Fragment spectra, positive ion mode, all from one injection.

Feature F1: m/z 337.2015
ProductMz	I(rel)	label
97.0286	33	C5H5O2+
123.0806	9	C8H11O+
151.0757	37	C9H11O2+ (C10H18O3 lost)
161.0964	9	C11H13O+ (C8H16O4 lost)
171.1171	9	C13H15+ (C6H14O5 lost)
175.1121	11	C12H15O+ (C7H14O4 lost)
189.1278	15	C13H17O+ (C6H12O4 lost)
207.1384	18	C13H19O2+ (C6H10O3 lost)
217.1224	12	C14H17O2+ (C5H12O3 lost)
231.1380	9	C15H19O2+ (C4H10O3 lost)
235.1333	100	C14H19O3+ (C5H10O2 lost)
259.1335	10	C16H19O3+ (C3H10O2 lost)
301.1801	8	C19H25O3+ (2 H2O lost)
305.1748	11	C18H25O4+ (CH4O lost)
319.1535	12
319.1911	12	C19H27O4+ (H2O lost)
319.2270	88
337.2004	91	C19H29O5+ precursor
Call: Composition C19H29O5+; not identified further. Confidence 0.98. Retention time: 448 s.

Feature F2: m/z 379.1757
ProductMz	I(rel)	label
95.0856	38	C7H11+
107.0858	39	C8H11+
119.0858	40	C9H11+
163.1118	45	C11H15O+
171.1170	40	C13H15+
181.1226	100	C11H17O2+ (C9H10O5 lost)
199.1116	37	C14H15O+ (C6H12O6 lost)
241.1227	48	C16H17O2+ (C4H10O5 lost)
255.1381	44	C17H19O2+ (C3H8O5 lost)
259.1334	37	C16H19O3+ (C4H8O4 lost)
283.1337	43	C18H19O3+ (C2H8O4 lost)
301.1443	65	C18H21O4+ (C2H6O3 lost)
315.1597	54	C19H23O4+ (CH2O2 + H2O lost)
319.1548	41	C18H23O5+ (C2H4O2 lost)
333.1705	46	C19H25O5+ (CH2O2 lost)
361.1653	64	C20H25O6+ (H2O lost)
361.2023	42
379.1752	93	C20H27O7+ precursor
Call: Ion C20H27O7+, likely [M+H]+ of C20H26O7; structure open. Confidence 0.86. Retention time: 448 s.

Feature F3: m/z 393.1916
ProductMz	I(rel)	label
89.0598	57	C4H9O2+
93.0701	47	C7H9+
95.0856	71	C7H11+
107.0858	45	C8H11+
109.1015	45	C8H13+
119.0858	61	C9H11+
149.0235	48	C8H5O3+
157.1014	48	C12H13+
255.1384	45	C17H19O2+ (C4H10O5 lost)
269.1537	50	C18H21O2+ (C3H8O5 lost)
297.1491	45	C19H21O3+ (C2H8O4 lost)
315.1596	66	C19H23O4+ (C2H6O3 lost)
329.1752	51	C20H25O4+ (CH2O2 + H2O lost)
343.1548	52	C20H23O5+ (CH6O2 lost)
357.1699	45	C21H25O5+ (2 H2O lost)
361.1666	48
375.1811	75	C21H27O6+ (H2O lost)
393.1927	100	C21H29O7+ precursor
Call: Ion C21H29O7+, likely [M+H]+ of C21H28O7; structure open. Confidence 0.75. Retention time: 448 s.

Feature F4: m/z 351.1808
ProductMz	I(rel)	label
95.0857	47	C7H11+
107.0857	51	C8H11+
119.0858	51	C9H11+
145.1014	44	C11H13+
157.1015	45	C12H13+ (C7H14O6 lost)
213.1279	43	C15H17O+ (C4H10O5 lost)
219.1020	64	C13H15O3+ (C6H12O3 lost)
245.1550	48	C16H21O2+ (C3H6O4 lost)
255.1381	43	C17H19O2+ (C2H8O4 lost)
259.1336	55	C16H19O3+ (C3H8O3 lost)
273.1490	80	C17H21O3+ (C2H6O3 lost)
287.1646	64	C18H23O3+ (CH2O2 + H2O lost)
291.1232	54	C16H19O5+ (C3H8O lost)
291.1595	45	C17H23O4+ (C2H4O2 lost)
301.1444	47	C18H21O4+ (CH6O2 lost)
315.1598	58	C19H23O4+ (2 H2O lost)
333.1702	100	C19H25O5+ (H2O lost)
351.1800	95	C19H27O6+ precursor
Call: Ion C19H27O6+, likely [M+H]+ of C19H26O6; structure open. Confidence 0.89. Retention time: 449 s.

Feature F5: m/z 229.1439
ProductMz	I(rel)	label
81.0702	8	C6H9+ (C6H12O4 lost)
83.0858	10	C6H11+ (C6H10O4 lost)
97.1014	25	C7H13+ (C5H8O4 lost)
107.0858	11	C8H11+ (C4H10O4 lost)
109.0650	6	C7H9O+ (C5H12O3 lost)
109.1015	8	C8H13+ (C4H8O4 lost)
111.0443	6	C6H7O2+ (C6H14O2 lost)
123.1170	10	C9H15+ (C3H6O4 lost)
125.0963	26	C8H13O+ (C4H8O3 lost)
133.1014	5	C10H13+ (C2H8O4 lost)
137.0600	6
137.0963	6	C9H13O+ (C3H8O3 lost)
151.1121	18	C10H15O+ (C2H6O3 lost)
155.0704	6	C8H11O3+ (C4H10O lost)
169.1227	17	C10H17O2+ (C2H4O2 lost)
179.1070	23	C11H15O2+ (CH6O2 lost)
197.1175	11	C11H17O3+ (CH4O lost)
229.1437	100	C12H21O4+ precursor
Call: Ion C12H21O4+, likely [M+H]+ of C12H20O4; structure open. Confidence 0.80. Retention time: 451 s.

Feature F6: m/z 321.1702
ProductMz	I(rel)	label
95.0857	19	C7H11+
107.0857	20	C8H11+
119.0858	22	C9H11+
133.1014	21	C10H13+ (C8H12O5 lost)
145.1015	21	C11H13+ (C7H12O5 lost)
157.1016	20	C12H13+ (C6H12O5 lost)
159.1171	24	C12H15+ (C6H10O5 lost)
173.0964	20	C12H13O+ (C6H12O4 lost)
187.1121	25	C13H15O+ (C5H10O4 lost)
201.1276	22	C14H17O+ (C4H8O4 lost)
215.1441	21	C15H19O+ (C3H6O4 lost)
243.1385	34	C16H19O2+ (C2H6O3 lost)
257.1541	28	C17H21O2+ (CH2O2 + H2O lost)
261.1494	25	C16H21O3+ (C2H4O2 lost)
275.1647	32	C17H23O3+ (CH2O2 lost)
285.1493	23	C18H21O3+ (2 H2O lost)
303.1597	50	C18H23O4+ (H2O lost)
321.1698	100	C18H25O5+ precursor
Call: Ion C18H25O5+, likely [M+H]+ of C18H24O5; structure open. Confidence 0.89. Retention time: 452 s.

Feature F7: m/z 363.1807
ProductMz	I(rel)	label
95.0857	28	C7H11+
107.0856	25	C8H11+
119.0858	35	C9H11+
145.1015	27	C11H13+
157.1015	32	C12H13+
197.1331	26	C15H17+ (C5H10O6 lost)
215.1072	25	C14H15O2+ (C6H12O4 lost)
243.1382	29	C16H19O2+ (C4H8O4 lost)
257.1537	31	C17H21O2+ (C3H6O4 lost)
271.1699	25	C18H23O2+ (C2H4O4 lost)
285.1490	42	C18H21O3+ (C2H6O3 lost)
299.1649	54	C19H23O3+ (CH2O2 + H2O lost)
303.1599	32	C18H23O4+ (C2H4O2 lost)
317.1755	38	C19H25O4+ (CH2O2 lost)
327.1596	36	C20H23O4+ (2 H2O lost)
331.1552	34	C19H23O5+ (CH4O lost)
345.1705	74	C20H25O5+ (H2O lost)
363.1808	100	C20H27O6+ precursor
Call: Ion C20H27O6+, likely [M+H]+ of C20H26O6; structure open. Confidence 0.91. Retention time: 453 s.

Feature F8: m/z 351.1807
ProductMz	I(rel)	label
95.0857	46	C7H11+
107.0857	53	C8H11+
145.1016	46	C11H13+
157.1014	50	C12H13+ (C7H14O6 lost)
159.1173	44	C12H15+ (C7H12O6 lost)
171.1171	44	C13H15+ (C6H12O6 lost)
175.1119	49	C12H15O+ (C7H12O5 lost)
213.1272	46	C15H17O+ (C4H10O5 lost)
231.1382	51	C15H19O2+ (C4H8O4 lost)
245.1541	46	C16H21O2+ (C3H6O4 lost)
259.1333	49	C16H19O3+ (C3H8O3 lost)
273.1490	61	C17H21O3+ (C2H6O3 lost)
287.1646	66	C18H23O3+ (CH2O2 + H2O lost)
305.1755	43	C18H25O4+ (CH2O2 lost)
315.1594	56	C19H23O4+ (2 H2O lost)
319.1546	44	C18H23O5+ (CH4O lost)
333.1703	100	C19H25O5+ (H2O lost)
351.1797	92	C19H27O6+ precursor
Call: Ion C19H27O6+, likely [M+H]+ of C19H26O6; structure open. Confidence 0.86. Retention time: 456 s.

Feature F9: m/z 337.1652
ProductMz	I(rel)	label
107.0857	41	C8H11+
119.0857	38	C9H11+
161.0965	37	C11H13O+ (C7H12O5 lost)
171.1168	44	C13H15+ (C5H10O6 lost)
199.1123	39	C14H15O+ (C4H10O5 lost)
213.1274	36	C15H17O+ (C3H8O5 lost)
217.1226	45	C14H17O2+ (C4H8O4 lost)
231.1381	46	C15H19O2+ (C3H6O4 lost)
245.1176	40	C15H17O3+ (C3H8O3 lost)
259.1335	60	C16H19O3+ (C2H6O3 lost)
273.1492	45	C17H21O3+ (CH2O2 + H2O lost)
277.1440	43	C16H21O4+ (C2H4O2 lost)
301.1442	39	C18H21O4+ (2 H2O lost)
301.1803	42
319.1544	76	C18H23O5+ (H2O lost)
319.1909	55
319.2279	47
337.1649	100	C18H25O6+ precursor
Call: Composition C18H25O6+; not identified further. Confidence 0.97. Retention time: 456 s.

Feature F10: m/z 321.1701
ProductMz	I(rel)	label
95.0857	19	C7H11+
107.0857	22	C8H11+
109.0650	19	C7H9O+
119.0857	25	C9H11+
133.1014	20	C10H13+ (C8H12O5 lost)
145.1015	22	C11H13+ (C7H12O5 lost)
159.1172	23	C12H15+ (C6H10O5 lost)
173.0965	21	C12H13O+ (C6H12O4 lost)
201.1277	22	C14H17O+ (C4H8O4 lost)
229.1229	19	C15H17O2+ (C3H8O3 lost)
243.1386	28	C16H19O2+ (C2H6O3 lost)
257.1540	30	C17H21O2+ (CH2O2 + H2O lost)
261.1494	22	C16H21O3+ (C2H4O2 lost)
275.1646	31	C17H23O3+ (CH2O2 lost)
285.1490	25	C18H21O3+ (2 H2O lost)
303.1596	51	C18H23O4+ (H2O lost)
303.1960	21
321.1693	100	C18H25O5+ precursor
Call: Ion C18H25O5+, likely [M+H]+ of C18H24O5; structure open. Confidence 0.89. Retention time: 458 s.

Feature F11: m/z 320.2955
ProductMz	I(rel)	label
91.0545	34	C7H7+
228.2328	20	C14H30NO+ (C7H8 lost)
303.1607	2
320.2953	100	C21H38NO+ precursor
Call: Composition C21H38NO+; not identified further. Class: Benzene and substituted derivatives. Confidence 1.00. Retention time: 462 s.
Chance of each structure for C21H38NO [M]+: benzyl-(2-hydroxydodecyl)-dimethylazanium, CCCCCCCCCCC(O)C[N+](C)(C)Cc1ccccc1 0.18 | benzyl-(12-hydroxydodecyl)-dimethylazanium, C[N+](C)(CCCCCCCCCCCCO)Cc1ccccc1 0.12 | benzyl-(11-hydroxydodecyl)-dimethylazanium, CC(O)CCCCCCCCCC[N+](C)(C)Cc1ccccc1 0.05 | something else 0.65

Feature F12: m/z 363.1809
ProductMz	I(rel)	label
119.0857	29	C9H11+
121.1015	25	C9H13+
133.1016	28	C10H13+
157.1016	29	C12H13+
171.1169	26	C13H15+ (C7H12O6 lost)
187.1121	25	C13H15O+ (C7H12O5 lost)
225.1282	25	C16H17O+ (C4H10O5 lost)
239.1439	30	C17H19O+ (C3H8O5 lost)
243.1388	31	C16H19O2+ (C4H8O4 lost)
257.1544	32	C17H21O2+ (C3H6O4 lost)
285.1492	71	C18H21O3+ (C2H6O3 lost)
299.1648	44	C19H23O3+ (CH2O2 + H2O lost)
303.1601	31	C18H23O4+ (C2H4O2 lost)
317.1757	40	C19H25O4+ (CH2O2 lost)
327.1595	37	C20H23O4+ (2 H2O lost)
331.1554	31	C19H23O5+ (CH4O lost)
345.1707	64	C20H25O5+ (H2O lost)
363.1804	100	C20H27O6+ precursor
Call: Ion C20H27O6+, likely [M+H]+ of C20H26O6; structure open. Confidence 0.72. Retention time: 463 s.

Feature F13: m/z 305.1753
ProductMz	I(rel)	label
107.0857	20	C8H11+ (C10H14O4 lost)
145.1014	18	C11H13+ (C7H12O4 lost)
157.1015	24	C12H13+ (C6H12O4 lost)
159.1172	23	C12H15+ (C6H10O4 lost)
161.0966	19	C11H13O+ (C7H12O3 lost)
171.1171	22	C13H15+ (C5H10O4 lost)
185.0966	18	C13H13O+ (C5H12O3 lost)
185.1326	18	C14H17+ (C4H8O4 lost)
199.1124	20	C14H15O+ (C4H10O3 lost)
203.1071	17	C13H15O2+ (C5H10O2 lost)
227.1433	19	C16H19O+ (C2H6O3 lost)
245.1172	20	C15H17O3+ (C3H8O lost)
245.1542	32	C16H21O2+ (C2H4O2 lost)
259.1703	28	C17H23O2+ (CH2O2 lost)
269.1544	18	C18H21O2+ (2 H2O lost)
287.1292	19
287.1648	47	C18H23O3+ (H2O lost)
305.1746	100	C18H25O4+ precursor
Call: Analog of parthenolide (C=C1C(=O)OC2C1CCC(C)=CCCC1(C)OC21); mass difference +56.0262, +C3H4O. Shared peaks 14, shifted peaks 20. That gives C18H24O4 ([M+H]+). Treat the relationship as a lead only. Retention time: 463 s.

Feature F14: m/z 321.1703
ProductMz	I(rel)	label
91.0545	13	C7H7+
107.0858	11	C8H11+
109.0649	9	C7H9O+
119.0858	11	C9H11+
145.1016	11	C11H13+ (C7H12O5 lost)
159.1172	13	C12H15+ (C6H10O5 lost)
173.0967	10	C12H13O+ (C6H12O4 lost)
201.1279	10	C14H17O+ (C4H8O4 lost)
215.1080	10	C14H15O2+ (C4H10O3 lost)
215.1441	12	C15H19O+ (C3H6O4 lost)
243.1386	15	C16H19O2+ (C2H6O3 lost)
257.1546	15	C17H21O2+ (CH2O2 + H2O lost)
261.1493	16	C16H21O3+ (C2H4O2 lost)
275.1649	17	C17H23O3+ (CH2O2 lost)
285.1491	12	C18H21O3+ (2 H2O lost)
289.1447	9	C17H21O4+ (CH4O lost)
303.1598	25	C18H23O4+ (H2O lost)
321.1687	100	C18H25O5+ precursor
Call: Ion C18H25O5+, likely [M+H]+ of C18H24O5; structure open. Confidence 0.87. Retention time: 464 s.

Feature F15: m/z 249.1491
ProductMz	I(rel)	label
95.0494	79	C6H7O+ (C9H14O2 lost)
107.0858	18	C8H11+ (C7H10O3 lost)
119.0858	14	C9H11+ (C6H10O3 lost)
121.1014	12	C9H13+ (C6H8O3 lost)
137.0600	29	C8H9O2+ (C7H12O lost)
143.0858	11	C11H11+ (C4H10O3 lost)
145.1015	11	C11H13+ (C4H8O3 lost)
151.0757	22	C9H11O2+ (C6H10O lost)
161.0967	13	C11H13O+ (C4H8O2 lost)
175.0758	12	C11H11O2+ (C4H10O lost)
175.1121	11	C12H15O+ (C3H6O2 lost)
189.0914	29	C12H13O2+ (C3H8O lost)
189.1276	22	C13H17O+ (C2H4O2 lost)
203.1070	15	C13H15O2+ (C2H6O lost)
203.1434	15	C14H19O+ (CH2O2 lost)
231.1026	17
231.1384	46	C15H19O2+ (H2O lost)
249.1492	100	C15H21O3+ precursor
Call: Composition C15H21O3+; not identified further. Confidence 1.00. Retention time: 466 s.

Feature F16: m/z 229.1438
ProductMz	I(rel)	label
81.0702	15	C6H9+ (C6H12O4 lost)
83.0859	10	C6H11+ (C6H10O4 lost)
95.0856	12	C7H11+ (C5H10O4 lost)
97.1014	26	C7H13+ (C5H8O4 lost)
107.0858	16	C8H11+ (C4H10O4 lost)
109.0650	16	C7H9O+ (C5H12O3 lost)
109.1015	23	C8H13+ (C4H8O4 lost)
123.1171	12	C9H15+ (C3H6O4 lost)
125.0964	29	C8H13O+ (C4H8O3 lost)
133.1015	13	C10H13+ (C2H8O4 lost)
137.0964	14	C9H13O+ (C3H8O3 lost)
151.1121	35	C10H15O+ (C2H6O3 lost)
169.0863	12	C9H13O3+ (C3H8O lost)
169.1227	13	C10H17O2+ (C2H4O2 lost)
179.1071	39	C11H15O2+ (CH6O2 lost)
183.1173	12
201.1279	11
229.1440	100	C12H21O4+ precursor
Call: Composition C12H21O4+; not identified further. Confidence 1.00. Retention time: 466 s.

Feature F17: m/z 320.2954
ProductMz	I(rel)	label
85.0652	3	C5H9O+
91.0545	54	C7H7+
228.1974	10
228.2327	20	C14H30NO+ (C7H8 lost)
288.1608	4
302.1809	3
303.1604	3
320.2957	100	C21H38NO+ precursor
Call: Composition C21H38NO+; not identified further. Class: Benzene and substituted derivatives. Confidence 1.00. Retention time: 469 s.
Chance of each structure for C21H38NO [M]+: benzyl-(2-hydroxydodecyl)-dimethylazanium, CCCCCCCCCCC(O)C[N+](C)(C)Cc1ccccc1 0.18 | benzyl-(12-hydroxydodecyl)-dimethylazanium, C[N+](C)(CCCCCCCCCCCCO)Cc1ccccc1 0.12 | benzyl-(11-hydroxydodecyl)-dimethylazanium, CC(O)CCCCCCCCCC[N+](C)(C)Cc1ccccc1 0.05 | something else 0.65

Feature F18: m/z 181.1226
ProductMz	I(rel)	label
79.0545	1	C6H7+ (C5H10O2 lost)
81.0701	2	C6H9+ (C5H8O2 lost)
93.0700	4	C7H9+ (C4H8O2 lost)
95.0857	5	C7H11+ (C4H6O2 lost)
107.0857	10	C8H11+ (C3H6O2 lost)
109.1013	1	C8H13+ (C3H4O2 lost)
119.0856	1	C9H11+ (C2H6O2 lost)
121.0650	1	C8H9O+ (C3H8O lost)
121.1013	7	C9H13+ (C2H4O2 lost)
123.0806	2	C8H11O+ (C3H6O lost)
125.0599	3	C7H9O2+ (C4H8 lost)
135.1170	21	C10H15+ (CH2O2 lost)
139.0755	4	C8H11O2+ (C3H6 lost)
145.1014	5	C11H13+ (2 H2O lost)
153.1275	1	C10H17O+ (CO lost)
163.1120	18	C11H15O+ (H2O lost)
181.1225	100	C11H17O2+ precursor
Call: Neutral formula C11H16O2 ([M+H]+); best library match Dihydroactinidiolide, SMILES CC1(C)CCCC2(C)OC(=O)C=C12. Belongs to Organoheterocyclic compounds / Benzofurans. Retention time: 469 s.

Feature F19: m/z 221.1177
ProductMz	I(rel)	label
105.0702	24	C8H9+ (C5H8O3 lost)
119.0858	36	C9H11+ (C4H6O3 lost)
133.1014	39	C10H13+ (C3H4O3 lost)
135.0807	20	C9H11O+ (C4H6O2 lost)
137.0600	15	C8H9O2+ (C5H8O lost)
137.0963	15	C9H13O+ (C4H4O2 lost)
147.0807	17	C10H11O+ (C3H6O2 lost)
147.1171	19	C11H15+ (C2H2O3 lost)
161.0601	31	C10H9O2+ (C3H8O lost)
161.0965	92	C11H13O+ (C2H4O2 lost)
161.1328	17
165.0551	18	C9H9O3+ (C4H8 lost)
175.1121	39	C12H15O+ (CH2O2 lost)
177.1278	34	C12H17O+ (CO2 lost)
179.1070	31	C11H15O2+ (C2H2O lost)
189.0912	20	C12H13O2+ (CH4O lost)
203.1069	33	C13H15O2+ (H2O lost)
221.1175	100	C13H17O3+ precursor
Call: Composition C13H17O3+; not identified further. Confidence 1.00. Retention time: 471 s.

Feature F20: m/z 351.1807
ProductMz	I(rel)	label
107.0856	47	C8H11+
119.0859	50	C9H11+
123.0805	44	C8H11O+
135.0808	47	C9H11O+
145.1015	52	C11H13+
157.1015	49	C12H13+ (C7H14O6 lost)
159.1173	45	C12H15+ (C7H12O6 lost)
173.0967	44	C12H13O+ (C7H14O5 lost)
213.1280	45	C15H17O+ (C4H10O5 lost)
245.1544	46	C16H21O2+ (C3H6O4 lost)
255.1389	47	C17H19O2+ (C2H8O4 lost)
273.1490	71	C17H21O3+ (C2H6O3 lost)
287.1648	52	C18H23O3+ (CH2O2 + H2O lost)
301.1441	51	C18H21O4+ (CH6O2 lost)
315.1597	57	C19H23O4+ (2 H2O lost)
319.1551	48	C18H23O5+ (CH4O lost)
333.1703	82	C19H25O5+ (H2O lost)
351.1802	100	C19H27O6+ precursor
Call: Ion C19H27O6+, likely [M+H]+ of C19H26O6; structure open. Confidence 0.87. Retention time: 472 s.

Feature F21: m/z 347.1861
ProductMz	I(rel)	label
93.0702	19	C7H9+
105.0701	16	C8H9+
107.0857	17	C8H11+
119.0860	18	C9H11+
145.1017	19	C11H13+
157.1016	18	C12H13+ (C8H14O5 lost)
171.1172	19	C13H15+ (C7H12O5 lost)
199.1125	17	C14H15O+ (C6H12O4 lost)
241.1230	17	C16H17O2+ (C4H10O3 lost)
255.1386	17	C17H19O2+ (C3H8O3 lost)
269.1542	22	C18H21O2+ (C2H6O3 lost)
283.1702	31	C19H23O2+ (CH2O2 + H2O lost)
287.1650	21	C18H23O3+ (C2H4O2 lost)
301.1804	25	C19H25O3+ (CH2O2 lost)
311.1651	26	C20H23O3+ (2 H2O lost)
315.1602	17	C19H23O4+ (CH4O lost)
329.1756	50	C20H25O4+ (H2O lost)
347.1858	100	C20H27O5+ precursor
Call: Composition C20H27O5+; not identified further. Confidence 1.00. Retention time: 472 s.

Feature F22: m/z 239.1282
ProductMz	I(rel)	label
89.0599	13	C4H9O2+ (C9H10O2 lost)
105.0701	5	C8H9+ (C5H10O4 lost)
107.0858	5	C8H11+ (C5H8O4 lost)
119.0858	8	C9H11+ (C4H8O4 lost)
123.0807	4	C8H11O+ (C5H8O3 lost)
133.0860	5	C6H13O3+ (C7H6O lost)
133.1013	10	C10H13+ (C3H6O4 lost)
137.0964	6	C9H13O+ (C4H6O3 lost)
151.1121	7	C10H15O+ (C3H4O3 lost)
161.0965	9	C11H13O+ (C2H6O3 lost)
163.1122	4	C11H15O+ (C2H4O3 lost)
165.0914	15	C10H13O2+ (C3H6O2 lost)
179.1070	21	C11H15O2+ (C2H4O2 lost)
180.1147	6	C11H16O2+•
193.1227	13	C12H17O2+ (CH2O2 lost)
207.1021	23	C12H15O3+ (CH4O lost)
221.1178	5	C13H17O3+ (H2O lost)
239.1282	100	C13H19O4+ precursor
Call: Ion C13H19O4+, likely [M+H]+ of C13H18O4; structure open. Confidence 0.94. Retention time: 475 s.

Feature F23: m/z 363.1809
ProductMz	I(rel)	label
107.0859	29	C8H11+
119.0859	29	C9H11+
145.1016	26	C11H13+
157.1017	27	C12H13+
239.1443	25	C17H19O+ (C3H8O5 lost)
243.1382	27	C16H19O2+ (C4H8O4 lost)
257.1542	33	C17H21O2+ (C3H6O4 lost)
267.1384	25	C18H19O2+ (C2H8O4 lost)
271.1343	25	C17H19O3+ (C3H8O3 lost)
271.1703	28	C18H23O2+ (C2H4O4 lost)
285.1491	50	C18H21O3+ (C2H6O3 lost)
299.1653	42	C19H23O3+ (CH2O2 + H2O lost)
303.1599	30	C18H23O4+ (C2H4O2 lost)
317.1758	36	C19H25O4+ (CH2O2 lost)
327.1599	39	C20H23O4+ (2 H2O lost)
331.1548	27	C19H23O5+ (CH4O lost)
345.1708	75	C20H25O5+ (H2O lost)
363.1800	100	C20H27O6+ precursor
Call: Ion C20H27O6+, likely [M+H]+ of C20H26O6; structure open. Confidence 0.92. Retention time: 478 s.

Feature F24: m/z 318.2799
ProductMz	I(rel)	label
91.0545	40	C7H7+
226.2171	27	C14H28NO+ (C7H8 lost)
318.2800	100	C21H36NO+ precursor
Call: Composition C21H36NO+; not identified further. Class: Benzene and substituted derivatives. Confidence 1.00. Retention time: 479 s.

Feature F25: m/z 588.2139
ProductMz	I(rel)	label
89.0600	15	C4H9O2+
94.0653	4	C6H8N+
122.0967	77	C8H12N+
133.0861	11	C6H13O3+
136.1124	18	C9H14N+
164.1077	5	C10H14NO+
183.1384	26	C11H19O2+
196.1337	100	C11H18NO2+
588.2117	26	C22H38NO17+ precursor
Call: The ion is best explained as C22H38NO17+. Retention time: 480 s.

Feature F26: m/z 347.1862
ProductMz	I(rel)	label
81.0702	18	C6H9+
107.0858	24	C8H11+
109.0652	21	C7H9O+
119.0860	18	C9H11+
145.1017	19	C11H13+
157.1015	21	C12H13+ (C8H14O5 lost)
159.1171	20	C12H15+ (C8H12O5 lost)
171.1172	20	C13H15+ (C7H12O5 lost)
241.1232	19	C16H17O2+ (C4H10O3 lost)
241.1593	21	C17H21O+ (C3H6O4 lost)
269.1542	28	C18H21O2+ (C2H6O3 lost)
283.1703	25	C19H23O2+ (CH2O2 + H2O lost)
287.1651	25	C18H23O3+ (C2H4O2 lost)
291.1239	22	C16H19O5+ (C4H8 lost)
301.1806	34	C19H25O3+ (CH2O2 lost)
311.1648	21	C20H23O3+ (2 H2O lost)
329.1755	52	C20H25O4+ (H2O lost)
347.1860	100	C20H27O5+ precursor
Call: Composition C20H27O5+; not identified further. Confidence 0.99. Retention time: 480 s.

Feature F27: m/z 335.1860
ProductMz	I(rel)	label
107.0858	34	C8H11+
119.0858	35	C9H11+
133.1016	29	C10H13+
157.1016	29	C12H13+ (C7H14O5 lost)
159.1174	35	C12H15+ (C7H12O5 lost)
171.1174	30	C13H15+ (C6H12O5 lost)
173.0966	31	C12H13O+ (C7H14O4 lost)
187.1123	33	C13H15O+ (C6H12O4 lost)
215.1077	34	C14H15O2+ (C5H12O3 lost)
229.1236	29	C15H17O2+ (C4H10O3 lost)
243.1383	30	C16H19O2+ (C3H8O3 lost)
257.1543	38	C17H21O2+ (C2H6O3 lost)
271.1701	38	C18H23O2+ (CH2O2 + H2O lost)
275.1649	33	C17H23O3+ (C2H4O2 lost)
289.1806	30	C18H25O3+ (CH2O2 lost)
303.1599	39	C18H23O4+ (CH4O lost)
317.1754	66	C19H25O4+ (H2O lost)
335.1855	100	C19H27O5+ precursor
Call: Composition C19H27O5+; not identified further. Confidence 1.00. Retention time: 481 s.

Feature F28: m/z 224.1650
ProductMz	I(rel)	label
150.0911	3	C9H12NO+ (C4H10O lost)
152.1072	3	C9H14NO+ (C4H8O lost)
163.0997	3
164.1070	20	C10H14NO+ (C3H8O lost)
178.1223	4	C11H16NO+ (C2H6O lost)
206.1545	65	C13H20NO+ (H2O lost)
224.1651	100	C13H22NO2+ precursor
Call: Ion C13H22NO2+, likely [M+H]+ of C13H21NO2; structure open. Confidence 0.86. Retention time: 481 s.

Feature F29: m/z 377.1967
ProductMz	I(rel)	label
81.0702	58	C6H9+
93.0701	32	C7H9+
107.0857	34	C8H11+
119.0858	37	C9H11+
133.1015	35	C10H13+
135.0807	33	C9H11O+
161.0967	32	C11H13O+
173.0967	33	C12H13O+
257.1535	32	C17H21O2+ (C4H8O4 lost)
285.1492	33	C18H21O3+ (C3H8O3 lost)
299.1647	57	C19H23O3+ (C2H6O3 lost)
317.1756	33	C19H25O4+ (C2H4O2 lost)
327.1599	57	C20H23O4+ (CH6O2 lost)
331.1918	31	C20H27O4+ (CH2O2 lost)
341.1760	35	C21H25O4+ (2 H2O lost)
345.1708	52	C20H25O5+ (CH4O lost)
359.1862	53	C21H27O5+ (H2O lost)
377.1967	100	C21H29O6+ precursor
Call: Composition C21H29O6+; not identified further. Class: Prenol lipids. Confidence 1.00. Retention time: 485 s.

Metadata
Source given for the study: environmental samples
Acquired on: Q Exactive
Preparation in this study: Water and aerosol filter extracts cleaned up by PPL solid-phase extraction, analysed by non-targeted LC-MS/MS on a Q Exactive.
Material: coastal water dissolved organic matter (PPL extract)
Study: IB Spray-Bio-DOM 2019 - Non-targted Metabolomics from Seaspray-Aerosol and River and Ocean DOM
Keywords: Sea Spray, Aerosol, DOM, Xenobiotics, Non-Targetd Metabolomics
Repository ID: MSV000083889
